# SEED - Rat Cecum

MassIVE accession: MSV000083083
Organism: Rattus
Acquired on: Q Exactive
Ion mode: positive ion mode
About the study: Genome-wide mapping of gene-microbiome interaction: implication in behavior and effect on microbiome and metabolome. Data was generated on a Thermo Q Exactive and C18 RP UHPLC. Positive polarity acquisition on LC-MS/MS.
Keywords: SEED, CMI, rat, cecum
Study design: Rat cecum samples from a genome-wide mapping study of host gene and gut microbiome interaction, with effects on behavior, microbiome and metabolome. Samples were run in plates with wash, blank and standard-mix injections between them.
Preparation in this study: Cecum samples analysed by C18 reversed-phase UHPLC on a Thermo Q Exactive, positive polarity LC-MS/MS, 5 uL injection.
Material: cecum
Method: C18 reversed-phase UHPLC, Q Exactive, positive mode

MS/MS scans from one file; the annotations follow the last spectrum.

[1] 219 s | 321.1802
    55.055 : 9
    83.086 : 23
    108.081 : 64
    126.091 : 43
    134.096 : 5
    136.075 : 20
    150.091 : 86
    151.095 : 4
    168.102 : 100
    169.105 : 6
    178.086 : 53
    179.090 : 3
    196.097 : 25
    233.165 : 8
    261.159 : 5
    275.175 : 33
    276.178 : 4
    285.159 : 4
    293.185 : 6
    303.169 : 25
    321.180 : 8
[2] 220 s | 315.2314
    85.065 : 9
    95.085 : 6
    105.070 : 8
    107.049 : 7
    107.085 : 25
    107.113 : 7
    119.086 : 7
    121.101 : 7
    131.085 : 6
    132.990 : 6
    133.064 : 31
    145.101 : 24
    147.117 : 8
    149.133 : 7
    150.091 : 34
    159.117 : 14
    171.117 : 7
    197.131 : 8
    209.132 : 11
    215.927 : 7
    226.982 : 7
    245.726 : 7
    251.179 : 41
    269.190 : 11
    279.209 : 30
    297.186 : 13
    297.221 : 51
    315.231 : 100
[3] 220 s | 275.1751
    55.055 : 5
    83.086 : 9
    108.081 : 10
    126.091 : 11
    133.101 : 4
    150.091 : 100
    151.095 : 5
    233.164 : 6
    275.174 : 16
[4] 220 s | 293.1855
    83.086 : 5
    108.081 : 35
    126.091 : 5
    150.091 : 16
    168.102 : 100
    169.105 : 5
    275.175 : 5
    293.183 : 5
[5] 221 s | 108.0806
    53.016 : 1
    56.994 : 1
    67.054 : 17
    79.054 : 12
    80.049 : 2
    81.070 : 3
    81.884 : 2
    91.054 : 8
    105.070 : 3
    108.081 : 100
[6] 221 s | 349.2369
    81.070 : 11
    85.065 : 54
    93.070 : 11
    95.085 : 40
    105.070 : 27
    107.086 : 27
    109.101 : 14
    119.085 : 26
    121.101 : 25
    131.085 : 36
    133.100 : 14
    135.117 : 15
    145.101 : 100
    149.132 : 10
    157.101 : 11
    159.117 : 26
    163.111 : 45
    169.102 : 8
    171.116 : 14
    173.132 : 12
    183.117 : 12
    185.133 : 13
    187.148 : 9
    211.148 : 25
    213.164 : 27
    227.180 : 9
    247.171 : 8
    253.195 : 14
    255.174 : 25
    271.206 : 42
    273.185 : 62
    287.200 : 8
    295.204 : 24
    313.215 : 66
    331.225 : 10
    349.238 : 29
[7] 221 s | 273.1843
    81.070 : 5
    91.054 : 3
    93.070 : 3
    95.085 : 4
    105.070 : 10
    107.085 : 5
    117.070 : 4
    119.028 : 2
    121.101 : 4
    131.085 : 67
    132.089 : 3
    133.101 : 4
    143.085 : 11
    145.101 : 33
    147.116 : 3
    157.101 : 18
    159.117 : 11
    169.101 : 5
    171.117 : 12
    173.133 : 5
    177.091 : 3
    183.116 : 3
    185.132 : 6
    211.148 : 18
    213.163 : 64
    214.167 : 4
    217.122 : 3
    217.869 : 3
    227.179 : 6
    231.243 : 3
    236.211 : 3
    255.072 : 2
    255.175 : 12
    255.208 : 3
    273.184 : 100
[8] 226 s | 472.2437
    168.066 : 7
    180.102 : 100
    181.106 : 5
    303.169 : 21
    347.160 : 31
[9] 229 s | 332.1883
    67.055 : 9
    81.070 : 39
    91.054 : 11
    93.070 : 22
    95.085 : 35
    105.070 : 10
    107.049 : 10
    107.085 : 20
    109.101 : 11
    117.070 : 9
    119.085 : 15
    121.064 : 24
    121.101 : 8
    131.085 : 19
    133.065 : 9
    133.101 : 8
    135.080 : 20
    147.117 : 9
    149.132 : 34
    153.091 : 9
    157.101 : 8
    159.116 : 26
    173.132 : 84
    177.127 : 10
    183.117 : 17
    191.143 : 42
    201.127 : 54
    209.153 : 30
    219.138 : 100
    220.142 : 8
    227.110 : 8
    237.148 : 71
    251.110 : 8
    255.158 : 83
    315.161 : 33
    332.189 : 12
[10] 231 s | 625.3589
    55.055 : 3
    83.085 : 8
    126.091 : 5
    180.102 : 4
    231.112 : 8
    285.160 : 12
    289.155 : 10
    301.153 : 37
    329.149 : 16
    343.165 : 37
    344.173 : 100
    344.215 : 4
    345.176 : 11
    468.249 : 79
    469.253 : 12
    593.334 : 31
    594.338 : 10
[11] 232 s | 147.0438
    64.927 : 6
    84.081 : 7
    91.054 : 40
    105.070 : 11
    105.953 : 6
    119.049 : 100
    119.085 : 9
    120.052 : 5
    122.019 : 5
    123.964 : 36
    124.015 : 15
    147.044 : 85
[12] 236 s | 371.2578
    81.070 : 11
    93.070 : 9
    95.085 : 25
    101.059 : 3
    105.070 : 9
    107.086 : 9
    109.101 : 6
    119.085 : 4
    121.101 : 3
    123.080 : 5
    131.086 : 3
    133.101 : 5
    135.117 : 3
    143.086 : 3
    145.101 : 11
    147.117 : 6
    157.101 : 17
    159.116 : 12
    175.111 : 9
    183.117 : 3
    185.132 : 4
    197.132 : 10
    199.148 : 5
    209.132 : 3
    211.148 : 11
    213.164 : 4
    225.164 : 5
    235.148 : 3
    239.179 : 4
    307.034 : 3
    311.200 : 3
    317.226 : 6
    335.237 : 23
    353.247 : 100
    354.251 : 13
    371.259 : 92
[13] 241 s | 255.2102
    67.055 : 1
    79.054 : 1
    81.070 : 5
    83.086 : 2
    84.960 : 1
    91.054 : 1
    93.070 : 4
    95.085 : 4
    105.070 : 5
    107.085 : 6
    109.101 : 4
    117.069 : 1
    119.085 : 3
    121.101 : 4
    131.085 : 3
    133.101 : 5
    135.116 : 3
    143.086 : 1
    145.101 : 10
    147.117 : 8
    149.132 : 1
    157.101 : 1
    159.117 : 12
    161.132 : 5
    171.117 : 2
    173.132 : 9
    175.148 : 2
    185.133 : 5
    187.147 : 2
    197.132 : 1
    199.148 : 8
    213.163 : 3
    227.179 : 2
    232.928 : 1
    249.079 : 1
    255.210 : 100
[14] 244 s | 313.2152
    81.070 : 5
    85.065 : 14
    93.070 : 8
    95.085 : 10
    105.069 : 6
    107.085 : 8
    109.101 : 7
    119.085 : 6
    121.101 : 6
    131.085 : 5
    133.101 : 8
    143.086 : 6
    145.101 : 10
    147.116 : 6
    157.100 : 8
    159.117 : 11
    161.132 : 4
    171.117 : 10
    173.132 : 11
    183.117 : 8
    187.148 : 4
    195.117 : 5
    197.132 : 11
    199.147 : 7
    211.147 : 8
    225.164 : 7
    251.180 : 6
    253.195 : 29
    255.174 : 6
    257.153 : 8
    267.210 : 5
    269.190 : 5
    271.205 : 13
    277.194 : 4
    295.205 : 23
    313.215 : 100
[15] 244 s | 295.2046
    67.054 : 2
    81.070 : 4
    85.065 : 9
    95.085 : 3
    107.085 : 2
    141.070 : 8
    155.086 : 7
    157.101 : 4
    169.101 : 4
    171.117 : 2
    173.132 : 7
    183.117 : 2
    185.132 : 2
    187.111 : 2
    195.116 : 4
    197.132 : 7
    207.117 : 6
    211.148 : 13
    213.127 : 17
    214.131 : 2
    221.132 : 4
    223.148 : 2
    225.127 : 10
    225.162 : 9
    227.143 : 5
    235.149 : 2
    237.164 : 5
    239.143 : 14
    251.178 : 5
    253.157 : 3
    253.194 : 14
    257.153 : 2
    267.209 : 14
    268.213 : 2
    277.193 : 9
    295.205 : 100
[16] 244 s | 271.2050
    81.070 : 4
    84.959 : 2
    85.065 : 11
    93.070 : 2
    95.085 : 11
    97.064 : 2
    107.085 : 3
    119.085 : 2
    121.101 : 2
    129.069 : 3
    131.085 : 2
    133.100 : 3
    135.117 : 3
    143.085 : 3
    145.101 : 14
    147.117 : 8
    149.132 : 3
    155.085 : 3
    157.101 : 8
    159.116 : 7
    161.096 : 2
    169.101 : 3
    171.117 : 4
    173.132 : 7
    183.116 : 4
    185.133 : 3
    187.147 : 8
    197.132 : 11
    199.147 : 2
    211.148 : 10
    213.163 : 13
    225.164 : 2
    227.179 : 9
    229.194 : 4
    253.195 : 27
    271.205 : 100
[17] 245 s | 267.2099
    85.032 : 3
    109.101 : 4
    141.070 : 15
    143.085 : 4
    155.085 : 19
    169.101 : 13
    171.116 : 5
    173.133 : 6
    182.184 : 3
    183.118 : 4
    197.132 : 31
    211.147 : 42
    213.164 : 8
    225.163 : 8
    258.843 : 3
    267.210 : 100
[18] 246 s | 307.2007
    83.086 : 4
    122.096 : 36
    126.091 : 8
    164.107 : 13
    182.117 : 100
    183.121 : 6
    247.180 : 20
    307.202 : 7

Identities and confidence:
1 (321.1802): C17H25N2O4+; most likely C17H24N2O4 as [M+H]+. No structure assigned.
Annotated peaks: 321.180: C17H25N2O4+ precursor; 303.169: C17H23N2O3+ (H2O lost); 293.185: C16H25N2O3+ (CO lost); 285.159: C17H21N2O2+ (2 H2O lost); 275.175: C16H23N2O2+ (CH2O2 lost); 261.159: C15H21N2O2+ (C2H4O2 lost); 233.165: C14H21N2O+ (C3H4O3 lost); 196.097: C10H14NO3+; 178.086: C10H12NO2+; 168.102: C9H14NO2+; 150.091: C9H12NO+; 136.075: C8H10NO+; 134.096: C9H12N+; 126.091: C7H12NO+; 108.081: C7H10N+; 83.086: C6H11+; 55.055: C4H7+
2 (315.2314): The ion is C21H31O2+. Class: Steroids and steroid derivatives.
Annotated peaks: 315.231: C21H31O2+ precursor; 297.221: C21H29O+ (H2O lost); 269.190: C19H25O+ (C2H6O lost); 251.179: C19H23+ (C2H8O2 lost); 171.117: C13H15+; 159.117: C12H15+; 149.133: C11H17+; 147.117: C11H15+; 145.101: C11H13+; 133.064: C9H9O+; 131.085: C10H11+; 121.101: C9H13+; 119.086: C9H11+; 107.085: C8H11+; 107.049: C7H7O+; 105.070: C8H9+; 95.085: C7H11+; 85.065: C5H9O+
Candidates for C21H30O2 [M+H]+, with the chance of each: 16-Dehydropregnenolone, CC(=O)C1=CCC2C3CC=C4CC(O)CCC4(C)C3CCC12C, p=12%; CCOC1=CC2=CCC3C4CCC(=O)C4(C)CCC3C2(C)CC1, p=5%; other, p=83%
3 (275.1751): Ion formula probably C16H23N2O2+.
Annotated peaks: 275.174: C16H23N2O2+ precursor; 233.164: C14H21N2O+ (C2H2O lost); 150.091: C9H12NO+; 133.101: C10H13+; 126.091: C7H12NO+; 108.081: C7H10N+; 83.086: C6H11+; 55.055: C4H7+
4 (293.1855): The ion is C16H25N2O3+.
Annotated peaks: 293.183: C16H25N2O3+ precursor; 275.175: C16H23N2O2+ (H2O lost); 168.102: C9H14NO2+; 150.091: C9H12NO+; 126.091: C7H12NO+; 108.081: C7H10N+; 83.086: C6H11+
5 (108.0806): The ion is C7H10N+.
Annotated peaks: 108.081: C7H10N+ precursor; 91.054: C7H7+ (NH3 lost); 81.070: C6H9+ (HCN lost); 80.049: C5H6N+ (C2H4 lost); 79.054: C6H7+ (CH3N lost); 67.054: C5H7+ (C2H3N lost)
6 (349.2369): C21H33O4+; most likely C21H32O4 as [M+H]+. No structure assigned.
Annotated peaks: 349.238: C21H33O4+ precursor; 331.225: C21H31O3+ (H2O lost); 313.215: C21H29O2+ (2 H2O lost); 295.204: C21H27O+ (3 H2O lost); 287.200: C19H27O2+ (C2H6O2 lost); 273.185: C18H25O2+ (C3H8O2 lost); 271.206: C19H27O+ (C2H6O3 lost); 255.174: C18H23O+ (C3H10O3 lost); 253.195: C19H25+ (C2H8O4 lost); 227.180: C17H23+; 213.164: C16H21+; 187.148: C14H19+; 185.133: C14H17+; 183.117: C14H15+; 173.132: C13H17+; 171.116: C13H15+; 169.102: C13H13+; 163.111: C11H15O+; 159.117: C12H15+; 157.101: C12H13+; 149.132: C11H17+; 145.101: C11H13+; 135.117: C10H15+; 133.100: C10H13+; 131.085: C10H11+; 121.101: C9H13+; 119.085: C9H11+; 109.101: C8H13+; 107.086: C8H11+; 105.070: C8H9+; 95.085: C7H11+; 93.070: C7H9+; 85.065: C5H9O+; 81.070: C6H9+
Candidates for C21H32O4 [M+H]+, with the chance of each: CC(=O)C1CCC2(O)C1(C)CCC1C34CCC(O)CC3CCC12OC4, p=6%; CC(=O)C1(O)CCC2C3CCC4CC(O)CCC4(C)C3C(=O)CC21C, p=5%; Alfadolone, CC12CC(=O)C3C(CCC4CC(O)CCC43C)C1CCC2C(=O)CO, p=4%; CC(=O)C1CCC2C3CCC4CC(O)C(O)CC4(C)C3C(=O)CC12C, p=3%; other, p=82%
7 (273.1843): The ion is C18H25O2+. May be an in-source fragment of 6.
Annotated peaks: 273.184: C18H25O2+ precursor; 255.175: C18H23O+ (H2O lost); 227.179: C17H23+ (CH2O2 lost); 217.122: C14H17O2+ (C4H8 lost); 213.163: C16H21+ (C2H4O2 lost); 211.148: C16H19+ (C2H6O2 lost); 185.132: C14H17+ (C4H8O2 lost); 183.116: C14H15+ (C4H10O2 lost); 177.091: C11H13O2+ (C7H12 lost); 173.133: C13H17+; 171.117: C13H15+; 169.101: C13H13+; 159.117: C12H15+; 157.101: C12H13+; 147.116: C11H15+; 145.101: C11H13+; 143.085: C11H11+; 133.101: C10H13+; 131.085: C10H11+; 121.101: C9H13+; 117.070: C9H9+; 107.085: C8H11+; 105.070: C8H9+; 95.085: C7H11+; 93.070: C7H9+; 91.054: C7H7+; 81.070: C6H9+
8 (472.2437): Unassigned.
9 (332.1883): The ion is C16H30NO4S+.
Annotated peaks: 332.189: C16H30NO4S+ precursor; 315.161: C16H27O4S+ (NH3 lost); 255.158: C14H23O4+ (C2H7NS lost); 251.110: C14H19O2S+ (C2H11NO2 lost); 237.148: C14H21O3+ (C2H9NOS lost); 227.110: C12H19O2S+; 219.138: C14H19O2+; 209.153: C13H21O2+; 201.127: C14H17O+; 191.143: C13H19O+; 183.117: C14H15+; 177.127: C12H17O+; 173.132: C13H17+; 159.116: C12H15+; 157.101: C12H13+; 153.091: C9H13O2+; 149.132: C11H17+; 147.117: C11H15+; 135.080: C9H11O+; 133.101: C10H13+; 133.065: C9H9O+; 131.085: C10H11+; 121.101: C9H13+; 121.064: C8H9O+; 119.085: C9H11+; 117.070: C9H9+; 109.101: C8H13+; 107.085: C8H11+; 107.049: C7H7O+; 105.070: C8H9+; 95.085: C7H11+; 93.070: C7H9+; 91.054: C7H7+; 81.070: C6H9+; 67.055: C5H7+
10 (625.3589): C34H49N4O7+; most likely C34H48N4O7 as [M+H]+. No structure assigned. Class: Tetrapyrroles and derivatives.
Annotated peaks: 593.334: C33H45N4O6+ (CH4O lost); 468.249: C26H34N3O5+; 344.173: C19H24N2O4+•; 343.165: C19H23N2O4+; 329.149: C18H21N2O4+; 301.153: C17H21N2O3+; 289.155: C16H21N2O3+; 285.160: C17H21N2O2+; 231.112: C13H15N2O2+; 126.091: C7H12NO+; 83.085: C6H11+
11 (147.0438): The ion is C9H7O2+.
Annotated peaks: 147.044: C9H7O2+ precursor; 119.049: C8H7O+ (CO lost); 91.054: C7H7+ (C2O2 lost)
12 (371.2578): The ion is C24H35O3+. Class: Steroids and steroid derivatives.
Annotated peaks: 371.259: C24H35O3+ precursor; 353.247: C24H33O2+ (H2O lost); 335.237: C24H31O+ (2 H2O lost); 317.226: C24H29+ (3 H2O lost); 225.164: C17H21+; 211.148: C16H19+; 199.148: C15H19+; 197.132: C15H17+; 175.111: C12H15O+; 159.116: C12H15+; 157.101: C12H13+; 147.117: C11H15+; 145.101: C11H13+; 133.101: C10H13+; 123.080: C8H11O+; 119.085: C9H11+; 109.101: C8H13+; 107.086: C8H11+; 105.070: C8H9+; 95.085: C7H11+; 93.070: C7H9+; 81.070: C6H9+
13 (255.2102): The ion is C19H27+. Class: Steroids and steroid derivatives.
Annotated peaks: 255.210: C19H27+ precursor; 227.179: C17H23+ (C2H4 lost); 213.163: C16H21+ (C3H6 lost); 199.148: C15H19+ (C4H8 lost); 197.132: C15H17+ (C4H10 lost); 187.147: C14H19+ (C5H8 lost); 185.133: C14H17+ (C5H10 lost); 175.148: C13H19+ (C6H8 lost); 173.132: C13H17+ (C6H10 lost); 171.117: C13H15+ (C6H12 lost); 161.132: C12H17+ (C7H10 lost); 159.117: C12H15+ (C7H12 lost); 157.101: C12H13+ (C7H14 lost); 149.132: C11H17+; 147.117: C11H15+; 145.101: C11H13+; 143.086: C11H11+; 135.116: C10H15+; 133.101: C10H13+; 131.085: C10H11+; 121.101: C9H13+; 119.085: C9H11+; 117.069: C9H9+; 109.101: C8H13+; 107.085: C8H11+; 105.070: C8H9+; 95.085: C7H11+; 93.070: C7H9+; 91.054: C7H7+; 83.086: C6H11+; 81.070: C6H9+; 79.054: C6H7+; 67.055: C5H7+
14 (313.2152): The ion is C21H29O2+.
Annotated peaks: 313.215: C21H29O2+ precursor; 295.205: C21H27O+ (H2O lost); 277.194: C21H25+ (2 H2O lost); 271.205: C19H27O+ (C2H2O lost); 269.190: C19H25O+ (C2H4O lost); 267.210: C20H27+ (CH2O2 lost); 257.153: C17H21O2+ (C4H8 lost); 255.174: C18H23O+ (C3H6O lost); 253.195: C19H25+ (C2H4O2 lost); 251.180: C19H23+ (C2H6O2 lost); 225.164: C17H21+ (C4H8O2 lost); 211.147: C16H19+; 199.147: C15H19+; 197.132: C15H17+; 195.117: C15H15+; 187.148: C14H19+; 183.117: C14H15+; 173.132: C13H17+; 171.117: C13H15+; 161.132: C12H17+; 159.117: C12H15+; 157.100: C12H13+; 147.116: C11H15+; 145.101: C11H13+; 143.086: C11H11+; 133.101: C10H13+; 131.085: C10H11+; 121.101: C9H13+; 119.085: C9H11+; 109.101: C8H13+; 107.085: C8H11+; 105.069: C8H9+; 95.085: C7H11+; 93.070: C7H9+; 85.065: C5H9O+; 81.070: C6H9+
15 (295.2046): The ion is C21H27O+.
Annotated peaks: 295.205: C21H27O+ precursor; 267.209: C20H27+ (CO lost); 253.194: C19H25+ (C2H2O lost); 251.178: C19H23+ (C2H4O lost); 239.143: C17H19O+ (C4H8 lost); 237.164: C18H21+ (C3H6O lost); 235.149: C18H19+ (C3H8O lost); 227.143: C16H19O+ (C5H8 lost); 225.162: C17H21+ (C4H6O lost); 225.127: C16H17O+ (C5H10 lost); 223.148: C17H19+ (C4H8O lost); 221.132: C17H17+ (C4H10O lost); 213.127: C15H17O+ (C6H10 lost); 211.148: C16H19+ (C5H8O lost); 207.117: C16H15+ (C5H12O lost); 197.132: C15H17+ (C6H10O lost); 195.116: C15H15+; 187.111: C13H15O+; 185.132: C14H17+; 183.117: C14H15+; 173.132: C13H17+; 171.117: C13H15+; 169.101: C13H13+; 157.101: C12H13+; 155.086: C12H11+; 141.070: C11H9+; 107.085: C8H11+; 95.085: C7H11+; 85.065: C5H9O+; 81.070: C6H9+; 67.054: C5H7+
16 (271.2050): The ion is C19H27O+. Class: Steroids and steroid derivatives.
Annotated peaks: 271.205: C19H27O+ precursor; 253.195: C19H25+ (H2O lost); 229.194: C17H25+ (C2H2O lost); 227.179: C17H23+ (C2H4O lost); 225.164: C17H21+ (C2H6O lost); 213.163: C16H21+ (C3H6O lost); 211.148: C16H19+ (C3H8O lost); 199.147: C15H19+ (C4H8O lost); 197.132: C15H17+ (C4H10O lost); 187.147: C14H19+ (C5H8O lost); 185.133: C14H17+ (C5H10O lost); 183.116: C14H15+ (C5H12O lost); 173.132: C13H17+ (C6H10O lost); 171.117: C13H15+; 169.101: C13H13+; 161.096: C11H13O+; 159.116: C12H15+; 157.101: C12H13+; 155.085: C12H11+; 149.132: C11H17+; 147.117: C11H15+; 145.101: C11H13+; 143.085: C11H11+; 135.117: C10H15+; 133.100: C10H13+; 131.085: C10H11+; 129.069: C10H9+; 121.101: C9H13+; 119.085: C9H11+; 107.085: C8H11+; 97.064: C6H9O+; 95.085: C7H11+; 93.070: C7H9+; 85.065: C5H9O+; 81.070: C6H9+
17 (267.2099): The ion is C20H27+.
Annotated peaks: 267.210: C20H27+ precursor; 225.163: C17H21+ (C3H6 lost); 213.164: C16H21+ (C4H6 lost); 211.147: C16H19+ (C4H8 lost); 197.132: C15H17+ (C5H10 lost); 173.133: C13H17+ (C7H10 lost); 171.116: C13H15+ (C7H12 lost); 169.101: C13H13+ (C7H14 lost); 155.085: C12H11+; 143.085: C11H11+; 141.070: C11H9+; 109.101: C8H13+
18 (307.2007): Ion formula probably C17H27N2O3+.
Annotated peaks: 307.202: C17H27N2O3+ precursor; 247.180: C15H23N2O+ (C2H4O2 lost); 182.117: C10H16NO2+; 164.107: C10H14NO+; 126.091: C7H12NO+; 122.096: C8H12N+; 83.086: C6H11+
